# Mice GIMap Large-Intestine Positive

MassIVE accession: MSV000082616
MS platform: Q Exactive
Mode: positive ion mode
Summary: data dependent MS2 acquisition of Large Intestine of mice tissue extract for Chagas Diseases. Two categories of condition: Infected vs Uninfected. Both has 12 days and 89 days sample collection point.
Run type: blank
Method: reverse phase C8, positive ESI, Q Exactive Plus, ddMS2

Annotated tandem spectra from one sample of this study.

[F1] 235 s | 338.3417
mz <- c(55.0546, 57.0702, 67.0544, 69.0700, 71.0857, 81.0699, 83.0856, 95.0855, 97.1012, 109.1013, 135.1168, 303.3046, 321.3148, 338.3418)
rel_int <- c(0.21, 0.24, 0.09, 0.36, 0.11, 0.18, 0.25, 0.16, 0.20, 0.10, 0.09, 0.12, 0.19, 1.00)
ann <- c("C4H7+", "C4H9+", "C5H7+", "C5H9+", "C5H11+", "C6H9+", "C6H11+", "C7H11+", "C7H13+", "C8H13+", "C10H15+", "C22H39+", "C22H41O+", "C22H44NO+ (precursor)")
Interpretation: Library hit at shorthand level: FA 22:1 amide | C22H43NO | [M+H]+. Double-bond position and branching are not determined.

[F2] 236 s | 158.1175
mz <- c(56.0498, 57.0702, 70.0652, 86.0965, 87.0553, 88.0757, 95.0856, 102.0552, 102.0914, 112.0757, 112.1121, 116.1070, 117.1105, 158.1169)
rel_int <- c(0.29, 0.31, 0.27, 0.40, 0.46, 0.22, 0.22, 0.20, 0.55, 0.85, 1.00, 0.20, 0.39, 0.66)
ann <- c("C3H6N+", "C4H9+", "C4H8N+", "C5H12N+", NA, "C4H10NO+", "C7H11+", "C4H8NO2+", "C5H12NO+", "C6H10NO+", "C7H14N+", "C6H14NO+", NA, "C8H16NO2+ (precursor)")
Interpretation: Likely formula C8H15NO2 ([M+H]+, ion C8H16NO2+).

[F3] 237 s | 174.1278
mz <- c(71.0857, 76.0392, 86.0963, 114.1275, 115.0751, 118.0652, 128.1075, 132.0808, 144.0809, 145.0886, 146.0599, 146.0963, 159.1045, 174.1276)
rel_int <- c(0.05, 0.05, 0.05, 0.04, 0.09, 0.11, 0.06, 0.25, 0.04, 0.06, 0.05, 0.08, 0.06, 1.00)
ann <- c("C5H11+", NA, "C5H12N+", NA, NA, "C8H8N+", NA, "C9H10N+", "C10H10N+", "C10H11N+•", NA, "C10H12N+", "C11H13N+•", "C12H16N+ (precursor)")
Interpretation: The ion is C12H16N+.
Structure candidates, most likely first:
- 2,2,4-Trimethyl-1,2-dihydroquinoline, CC1=CC(C)(C)Nc2ccccc21 as [M+H]+ 30%
- 2-(1,2,3,4-tetrahydroquinolin-2-yl)propan-2-ol, CC(C)(O)C1CCc2ccccc2N1 as [M+H-H2O]+ 4%
- none of these 66%

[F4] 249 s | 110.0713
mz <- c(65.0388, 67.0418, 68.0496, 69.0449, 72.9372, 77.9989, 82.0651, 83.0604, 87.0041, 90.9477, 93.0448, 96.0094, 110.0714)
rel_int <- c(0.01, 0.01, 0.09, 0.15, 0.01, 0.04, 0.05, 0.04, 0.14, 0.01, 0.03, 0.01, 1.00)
ann <- c(NA, NA, "C4H6N+", "C3H5N2+", NA, NA, NA, "C4H7N2+", NA, NA, "C5H5N2+", NA, "C5H8N3+ (precursor)")
Interpretation: The ion is C5H8N3+.

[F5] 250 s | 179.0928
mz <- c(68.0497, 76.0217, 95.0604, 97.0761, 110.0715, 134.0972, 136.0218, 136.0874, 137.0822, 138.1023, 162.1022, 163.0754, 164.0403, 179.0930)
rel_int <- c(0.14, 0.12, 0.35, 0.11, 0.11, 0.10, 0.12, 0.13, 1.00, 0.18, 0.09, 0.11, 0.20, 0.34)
ann <- c("C4H6N+", NA, "C5H7N2+", "C5H9N2+", "C5H8N3+", NA, NA, "C7H10N3+", "C6H9N4+", NA, NA, NA, NA, "C8H11N4O+ (precursor)")
Interpretation: The ion is C8H11N4O+.

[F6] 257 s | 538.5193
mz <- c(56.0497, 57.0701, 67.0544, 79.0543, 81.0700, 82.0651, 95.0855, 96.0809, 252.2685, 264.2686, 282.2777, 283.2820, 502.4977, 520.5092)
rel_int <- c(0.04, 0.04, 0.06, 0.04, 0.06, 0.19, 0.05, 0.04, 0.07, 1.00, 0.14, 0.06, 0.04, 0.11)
ann <- c(NA, "C4H9+", "C5H7+", "C6H7+", "C6H9+", "C5H8N+", "C7H11+", NA, "C17H34N+", "C18H34N+", NA, NA, NA, "C34H66NO2+")
Interpretation: ceramide; Cer 18:1;O2/16:0; C34H67NO3; [M+H]+. Double-bond positions are not determined.

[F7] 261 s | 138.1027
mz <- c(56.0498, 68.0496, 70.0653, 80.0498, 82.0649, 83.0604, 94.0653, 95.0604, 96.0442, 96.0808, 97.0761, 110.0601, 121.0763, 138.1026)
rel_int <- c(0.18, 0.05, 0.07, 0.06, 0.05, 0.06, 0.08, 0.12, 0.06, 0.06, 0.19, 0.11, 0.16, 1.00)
ann <- c("C3H6N+", "C4H6N+", "C4H8N+", "C5H6N+", "C5H8N+", "C4H7N2+", "C6H8N+", "C5H7N2+", NA, "C6H10N+", "C5H9N2+", NA, "C7H9N2+", "C7H12N3+ (precursor)")
Interpretation: The ion is C7H12N3+.

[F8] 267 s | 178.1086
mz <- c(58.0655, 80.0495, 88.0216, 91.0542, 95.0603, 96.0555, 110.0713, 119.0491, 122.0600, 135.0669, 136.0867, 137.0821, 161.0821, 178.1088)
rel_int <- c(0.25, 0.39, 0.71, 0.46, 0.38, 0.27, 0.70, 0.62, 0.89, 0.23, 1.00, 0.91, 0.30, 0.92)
ann <- c("C3H8N+", "C5H6N+", NA, NA, "C5H7N2+", "C4H6N3+", "C5H8N3+", NA, NA, "C6H7N4+", "C7H10N3+", "C6H9N4+", "C8H9N4+", "C8H12N5+ (precursor)")
Interpretation: The ion is C8H12N5+.

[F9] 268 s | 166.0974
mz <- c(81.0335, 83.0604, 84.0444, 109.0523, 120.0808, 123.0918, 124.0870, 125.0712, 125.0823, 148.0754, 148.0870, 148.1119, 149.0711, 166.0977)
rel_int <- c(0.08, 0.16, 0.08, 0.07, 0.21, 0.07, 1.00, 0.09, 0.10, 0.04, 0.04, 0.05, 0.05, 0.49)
ann <- c("C5H5O+", "C4H7N2+", "C4H6NO+", NA, NA, "C7H11N2+", "C6H10N3+", "C6H9N2O+", NA, NA, "C8H10N3+", NA, "C8H9N2O+", "C8H12N3O+ (precursor)")
Interpretation: Likely formula C8H11N3O ([M+H]+, ion C8H12N3O+).

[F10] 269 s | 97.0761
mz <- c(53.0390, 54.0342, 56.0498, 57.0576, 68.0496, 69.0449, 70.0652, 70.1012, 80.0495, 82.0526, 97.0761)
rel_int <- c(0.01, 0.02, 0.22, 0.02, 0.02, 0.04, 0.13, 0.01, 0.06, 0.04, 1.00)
ann <- c(NA, "C3H4N+", "C3H6N+", NA, "C4H6N+", "C3H5N2+", "C4H8N+", NA, "C5H6N+", NA, "C5H9N2+ (precursor)")
Interpretation: The ion is C5H9N2+.

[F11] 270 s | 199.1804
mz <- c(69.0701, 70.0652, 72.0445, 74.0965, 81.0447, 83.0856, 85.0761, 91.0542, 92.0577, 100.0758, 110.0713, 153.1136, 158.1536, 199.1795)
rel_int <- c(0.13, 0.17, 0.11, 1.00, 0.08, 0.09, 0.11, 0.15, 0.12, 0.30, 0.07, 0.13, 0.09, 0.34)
ann <- c("C5H9+", "C4H8N+", "C3H6NO+", "C4H12N+", "C4H5N2+", "C6H11+", "C4H9N2+", "C7H7+", NA, "C5H10NO+", NA, NA, "C9H20NO+", "C11H23N2O+ (precursor)")
Interpretation: Likely formula C11H22N2O ([M+H]+, ion C11H23N2O+).
Structure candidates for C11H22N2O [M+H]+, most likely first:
- 3-cyclohexyl-1,1-diethylurea, CCN(CC)C(=O)NC1CCCCC1 39%
- 3-(cyclopentylmethyl)-1,1-diethylurea, CCN(CC)C(=O)NCC1CCCC1 3%
- none of these 58%

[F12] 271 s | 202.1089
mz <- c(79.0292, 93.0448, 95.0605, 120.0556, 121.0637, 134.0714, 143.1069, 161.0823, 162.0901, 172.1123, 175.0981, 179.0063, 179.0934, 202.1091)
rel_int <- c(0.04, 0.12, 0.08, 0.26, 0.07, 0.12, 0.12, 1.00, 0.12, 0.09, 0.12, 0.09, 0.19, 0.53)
ann <- c("C4H3N2+", "C5H5N2+", "C5H7N2+", "C6H6N3+", NA, "C7H8N3+", NA, "C8H9N4+", "C8H10N4+•", NA, "C9H11N4+", NA, NA, "C10H12N5+ (precursor)")
Interpretation: The ion is C10H12N5+.

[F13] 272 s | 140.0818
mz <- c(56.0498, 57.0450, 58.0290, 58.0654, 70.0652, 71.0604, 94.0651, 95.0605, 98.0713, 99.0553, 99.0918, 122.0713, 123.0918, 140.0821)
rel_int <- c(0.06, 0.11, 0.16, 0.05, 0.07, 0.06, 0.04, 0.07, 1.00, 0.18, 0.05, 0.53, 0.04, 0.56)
ann <- c("C3H6N+", "C2H5N2+", "C2H4NO+", "C3H8N+", "C4H8N+", "C3H7N2+", NA, "C5H7N2+", "C4H8N3+", "C4H7N2O+", NA, "C6H8N3+", NA, "C6H10N3O+ (precursor)")
Interpretation: Likely formula C6H9N3O ([M+H]+, ion C6H10N3O+).

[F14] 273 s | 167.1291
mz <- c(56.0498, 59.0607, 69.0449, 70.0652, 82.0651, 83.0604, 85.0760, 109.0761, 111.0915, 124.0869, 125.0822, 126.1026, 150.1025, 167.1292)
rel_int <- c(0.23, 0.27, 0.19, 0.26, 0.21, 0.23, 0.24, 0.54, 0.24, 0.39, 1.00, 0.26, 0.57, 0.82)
ann <- c("C3H6N+", "C2H7N2+", "C3H5N2+", "C4H8N+", "C5H8N+", "C4H7N2+", "C4H9N2+", "C6H9N2+", "C6H11N2+", "C6H10N3+", "C5H9N4+", "C6H12N3+", "C8H12N3+", "C8H15N4+ (precursor)")
Interpretation: The ion is C8H15N4+.

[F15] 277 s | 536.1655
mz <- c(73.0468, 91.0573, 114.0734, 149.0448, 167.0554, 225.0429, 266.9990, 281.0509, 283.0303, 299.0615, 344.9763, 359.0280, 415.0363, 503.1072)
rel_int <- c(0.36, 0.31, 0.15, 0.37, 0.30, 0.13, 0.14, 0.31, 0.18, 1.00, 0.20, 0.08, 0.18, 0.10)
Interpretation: No annotation.

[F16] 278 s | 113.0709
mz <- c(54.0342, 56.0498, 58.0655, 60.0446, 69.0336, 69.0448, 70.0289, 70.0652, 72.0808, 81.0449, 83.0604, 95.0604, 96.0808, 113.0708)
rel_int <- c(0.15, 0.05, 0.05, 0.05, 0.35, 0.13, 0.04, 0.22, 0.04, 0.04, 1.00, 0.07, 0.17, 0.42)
ann <- c("C3H4N+", "C3H6N+", "C3H8N+", "C2H6NO+", "C4H5O+", "C3H5N2+", NA, "C4H8N+", NA, NA, "C4H7N2+", "C5H7N2+", NA, "C5H9N2O+ (precursor)")
Interpretation: Likely formula C5H8N2O ([M+H]+, ion C5H9N2O+).
Structure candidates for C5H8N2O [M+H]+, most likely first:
- 2H-pyrimidin-1-ylmethanol, OCN1C=CC=NC1 13%
- none of these 87%

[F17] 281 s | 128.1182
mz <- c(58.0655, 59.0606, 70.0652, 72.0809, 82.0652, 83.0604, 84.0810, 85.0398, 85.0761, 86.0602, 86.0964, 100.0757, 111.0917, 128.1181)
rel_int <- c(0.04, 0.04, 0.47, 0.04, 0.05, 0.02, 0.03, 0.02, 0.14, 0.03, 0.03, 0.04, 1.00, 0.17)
ann <- c("C3H8N+", NA, "C4H8N+", NA, "C5H8N+", "C4H7N2+", "C5H10N+", NA, NA, NA, NA, NA, "C6H11N2+", "C6H14N3+ (precursor)")
Interpretation: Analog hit: 1-Methylhistamine | Cn1cnc(CCN)c1 | [M+H]+ | delta +2.0157 | +H2. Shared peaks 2, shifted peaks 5. So [M+H]+ of C6H13N3. The scaffold is a hypothesis.

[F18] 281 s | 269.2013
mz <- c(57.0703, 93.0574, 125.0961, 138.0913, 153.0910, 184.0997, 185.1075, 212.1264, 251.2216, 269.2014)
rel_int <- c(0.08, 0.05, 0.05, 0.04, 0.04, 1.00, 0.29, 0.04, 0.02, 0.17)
ann <- c("C4H9+ from *CC(C)C", NA, NA, NA, NA, "C12H12N2+•", "C12H13N2+", NA, NA, "C18H25N2+ (precursor)")
Interpretation: Best structure, with high confidence: 6PPD, CC(C)CC(C)Nc1ccc(Nc2ccccc2)cc1 (C18H24N2, [M+H]+).
Structure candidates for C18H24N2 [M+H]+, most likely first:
- 6PPD, CC(C)CC(C)Nc1ccc(Nc2ccccc2)cc1 96%
- none of these 4%

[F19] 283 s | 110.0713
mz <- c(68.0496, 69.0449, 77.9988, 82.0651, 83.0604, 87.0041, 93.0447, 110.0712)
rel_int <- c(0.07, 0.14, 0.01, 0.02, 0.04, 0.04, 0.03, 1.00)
ann <- c("C4H6N+", "C3H5N2+", NA, NA, "C4H7N2+", NA, "C5H5N2+", "C5H8N3+ (precursor)")
Interpretation: The ion is C5H8N3+.

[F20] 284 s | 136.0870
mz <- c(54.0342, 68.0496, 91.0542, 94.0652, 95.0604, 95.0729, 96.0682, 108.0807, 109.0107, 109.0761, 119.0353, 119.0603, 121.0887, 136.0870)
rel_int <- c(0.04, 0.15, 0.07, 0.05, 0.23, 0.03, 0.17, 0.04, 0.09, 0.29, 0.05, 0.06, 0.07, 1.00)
ann <- c("C3H4N+", "C4H6N+", NA, "C6H8N+", "C5H7N2+", NA, NA, NA, NA, "C6H9N2+", NA, "C7H7N2+", NA, "C7H10N3+ (precursor)")
Interpretation: The ion is C7H10N3+.

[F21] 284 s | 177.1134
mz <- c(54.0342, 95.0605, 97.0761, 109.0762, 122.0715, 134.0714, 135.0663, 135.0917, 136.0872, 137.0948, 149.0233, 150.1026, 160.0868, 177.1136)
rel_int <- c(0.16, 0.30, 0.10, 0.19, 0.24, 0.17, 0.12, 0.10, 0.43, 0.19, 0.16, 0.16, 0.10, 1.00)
ann <- c("C3H4N+", "C5H7N2+", "C5H9N2+", "C6H9N2+", "C6H8N3+", "C7H8N3+", "C6H7N4+", "C8H11N2+", "C7H10N3+", "C7H11N3+•", NA, "C8H12N3+", "C9H10N3+", "C9H13N4+ (precursor)")
Interpretation: The ion is C9H13N4+.

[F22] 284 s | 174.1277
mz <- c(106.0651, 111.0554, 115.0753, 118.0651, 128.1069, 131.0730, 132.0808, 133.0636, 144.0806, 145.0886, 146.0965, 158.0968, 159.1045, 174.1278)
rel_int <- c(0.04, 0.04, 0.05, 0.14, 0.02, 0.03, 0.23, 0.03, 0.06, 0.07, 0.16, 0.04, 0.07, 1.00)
ann <- c("C7H8N+", NA, NA, "C8H8N+", NA, "C9H9N+•", "C9H10N+", NA, "C10H10N+", "C10H11N+•", "C10H12N+", "C11H12N+", "C11H13N+•", "C12H16N+ (precursor)")
Interpretation: The ion is C12H16N+.
Structure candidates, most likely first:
- 2,2,4-Trimethyl-1,2-dihydroquinoline, CC1=CC(C)(C)Nc2ccccc21 as [M+H]+ 46%
- 2-(1,2,3,4-tetrahydroquinolin-2-yl)propan-2-ol, CC(C)(O)C1CCc2ccccc2N1 as [M+H-H2O]+ 3%
- none of these 51%

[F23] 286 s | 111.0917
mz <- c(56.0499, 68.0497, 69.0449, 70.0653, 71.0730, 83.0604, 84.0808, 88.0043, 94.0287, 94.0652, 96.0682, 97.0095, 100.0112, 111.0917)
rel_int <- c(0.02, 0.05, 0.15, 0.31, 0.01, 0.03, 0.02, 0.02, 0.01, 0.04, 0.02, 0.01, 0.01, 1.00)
ann <- c("C3H6N+", "C4H6N+", "C3H5N2+", "C4H8N+", NA, "C4H7N2+", "C5H10N+", NA, NA, "C6H8N+", NA, NA, NA, "C6H11N2+ (precursor)")
Interpretation: The ion is C6H11N2+.

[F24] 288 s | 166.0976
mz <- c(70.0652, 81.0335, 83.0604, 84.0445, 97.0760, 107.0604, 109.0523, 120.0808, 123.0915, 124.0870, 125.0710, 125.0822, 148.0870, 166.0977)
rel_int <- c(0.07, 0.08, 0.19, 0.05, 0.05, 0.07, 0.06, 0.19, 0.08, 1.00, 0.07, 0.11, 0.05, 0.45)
ann <- c("C4H8N+", "C5H5O+", "C4H7N2+", "C4H6NO+", "C5H9N2+", "C6H7N2+", NA, NA, "C7H11N2+", "C6H10N3+", "C6H9N2O+", NA, "C8H10N3+", "C8H12N3O+ (precursor)")
Interpretation: Likely formula C8H11N3O ([M+H]+, ion C8H12N3O+).
Structure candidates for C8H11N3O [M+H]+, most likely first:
- N-(2,5-dimethylpyrimidin-4-yl)acetamide, CC(=O)Nc1nc(C)ncc1C (in silico) 9%
- CC(=O)Nc1cnc(C)nc1C (in silico) 4%
- CC(=O)Nc1nc(C)cnc1C (in silico) 4%
- none of these 83%

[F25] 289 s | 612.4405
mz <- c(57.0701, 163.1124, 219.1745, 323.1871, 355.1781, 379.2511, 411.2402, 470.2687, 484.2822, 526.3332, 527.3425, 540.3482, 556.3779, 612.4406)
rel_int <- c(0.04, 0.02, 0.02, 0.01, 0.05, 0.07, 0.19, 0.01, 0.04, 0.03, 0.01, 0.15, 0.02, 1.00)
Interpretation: Not annotated.

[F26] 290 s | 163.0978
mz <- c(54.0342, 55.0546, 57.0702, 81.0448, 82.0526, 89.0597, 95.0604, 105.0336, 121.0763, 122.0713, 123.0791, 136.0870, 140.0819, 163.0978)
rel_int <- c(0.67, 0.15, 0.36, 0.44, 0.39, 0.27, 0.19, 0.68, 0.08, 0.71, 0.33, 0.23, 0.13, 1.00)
ann <- c("C3H4N+", "C4H7+", "C4H9+", "C4H5N2+", NA, NA, "C5H7N2+", NA, "C7H9N2+", "C6H8N3+", "C6H9N3+•", "C7H10N3+", NA, "C8H11N4+ (precursor)")
Interpretation: The ion is C8H11N4+.

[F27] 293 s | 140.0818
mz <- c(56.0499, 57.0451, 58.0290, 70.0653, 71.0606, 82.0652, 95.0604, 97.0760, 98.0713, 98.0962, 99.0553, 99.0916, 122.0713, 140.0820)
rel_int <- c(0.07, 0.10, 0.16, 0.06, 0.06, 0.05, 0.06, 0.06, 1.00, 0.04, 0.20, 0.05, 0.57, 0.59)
ann <- c("C3H6N+", "C2H5N2+", "C2H4NO+", "C4H8N+", "C3H7N2+", "C5H8N+", "C5H7N2+", "C5H9N2+", "C4H8N3+", NA, "C4H7N2O+", NA, "C6H8N3+", "C6H10N3O+ (precursor)")
Interpretation: The ion is C6H10N3O+.

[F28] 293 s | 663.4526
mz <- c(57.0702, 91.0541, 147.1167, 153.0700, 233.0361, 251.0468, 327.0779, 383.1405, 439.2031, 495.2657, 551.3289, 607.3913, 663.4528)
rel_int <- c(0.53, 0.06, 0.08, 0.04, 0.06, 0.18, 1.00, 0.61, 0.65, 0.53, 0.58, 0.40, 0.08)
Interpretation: Not annotated.

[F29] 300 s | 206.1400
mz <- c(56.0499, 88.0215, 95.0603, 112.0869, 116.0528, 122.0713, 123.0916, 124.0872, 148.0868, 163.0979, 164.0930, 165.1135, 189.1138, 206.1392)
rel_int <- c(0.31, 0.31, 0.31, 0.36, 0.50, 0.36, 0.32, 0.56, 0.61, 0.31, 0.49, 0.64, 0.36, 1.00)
ann <- c("C3H6N+", NA, "C5H7N2+", "C5H10N3+", NA, "C6H8N3+", "C7H11N2+", "C6H10N3+", "C8H10N3+", "C8H11N4+", "C7H10N5+", "C8H13N4+", "C10H13N4+", "C10H16N5+ (precursor)")
Interpretation: Tentative composition C10H16N5+.

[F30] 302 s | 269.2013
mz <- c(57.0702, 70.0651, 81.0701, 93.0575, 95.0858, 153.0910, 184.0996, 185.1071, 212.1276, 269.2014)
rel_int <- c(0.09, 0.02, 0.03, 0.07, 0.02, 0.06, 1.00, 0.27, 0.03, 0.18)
ann <- c("C4H9+ from *CC(C)C", NA, NA, NA, NA, NA, "C12H12N2+•", "C12H13N2+", NA, "C18H25N2+ (precursor)")
Interpretation: Best structure, with high confidence: 6PPD, CC(C)CC(C)Nc1ccc(Nc2ccccc2)cc1 (C18H24N2, [M+H]+).
Structure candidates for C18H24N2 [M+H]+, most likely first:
- 6PPD, CC(C)CC(C)Nc1ccc(Nc2ccccc2)cc1 97%
- none of these 3%
